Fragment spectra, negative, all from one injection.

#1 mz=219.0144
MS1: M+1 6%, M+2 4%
129.019 | 100 = C5H5O4- (loss of C2H2O4)
71.014 | 89 = C3H3O2-
111.009 | 70 = C5H3O3-
99.009 | 57 = C4H3O3-
57.034 | 49 = C3H5O-
85.029 | 29 = C4H5O2-
83.014 | 23 = C4H3O2-
174.006 | 14
157.194 | 14
168.864 | 13
Call: Ion formula C7H7O8-; adduct and structure open. RT = 22.4 min CE 30.

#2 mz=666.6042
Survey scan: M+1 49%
620.598 | 100 = C40H78NO3- (loss of CH2O2)
364.358 | 65 = C24H46NO-
237.223 | 23 = C16H29O-
590.588 | 18 = C39H76NO2- (loss of C2H4O3)
321.315 | 10 = C22H41O-
338.345 | 9
263.238 | 8 = C18H31O-
588.572 | 7 = C39H74NO2- (loss of C2H6O3)
339.323 | 6
572.576 | 5 = C39H74NO- (loss of C2H6O4)
Call: Ion formula C41H80NO5-; adduct and structure open. Likely class: Sphingolipids. RT = 22.5 min CE 30.

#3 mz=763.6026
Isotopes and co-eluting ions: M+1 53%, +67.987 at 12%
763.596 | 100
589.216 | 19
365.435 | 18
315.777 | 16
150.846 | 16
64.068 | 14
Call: Unassigned. RT = 22.6 min CE 30.

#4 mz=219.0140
129.019 | 100 = C5H5O4- (loss of C2H2O4)
71.014 | 70 = C3H3O2-
99.009 | 61 = C4H3O3-
111.009 | 49 = C5H3O3-
57.034 | 34 = C3H5O-
73.029 | 23 = C3H5O2-
83.014 | 11 = C4H3O2-
145.052 | 9
113.002 | 8
Call: Ion formula C7H7O8-; adduct and structure open. RT = 22.6 min CE 30.

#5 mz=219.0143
111.008 | 100 = C5H3O3-
129.019 | 96 = C5H5O4- (loss of C2H2O4)
71.014 | 85 = C3H3O2-
99.009 | 61 = C4H3O3-
57.034 | 49 = C3H5O-
83.014 | 19 = C4H3O2-
85.029 | 17 = C4H5O2-
210.180 | 11
Call: Ion formula C7H7O8-; adduct and structure open. RT = 22.8 min CE 30.

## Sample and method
Mass spectrometer: Thermo Q Exactive Orbitrap
Preparation in this study: Heart tissue (15 mg) extracted with 90% isopropanol, dried, reconstituted in acetonitrile/isopropanol/water with Splash Lipidomix standards. C18 reversed-phase UHPLC, Q Exactive Orbitrap, data-dependent MS/MS, positive and negative mode in separate runs.
Run type: pooled QC
Method: negative mode
This injection: treatment: High Fat Diet; chromatography: Reversed phase; Imtakt Cadenza CD-C18 (150 x 2.1mm, 3um); genotype: WT
Data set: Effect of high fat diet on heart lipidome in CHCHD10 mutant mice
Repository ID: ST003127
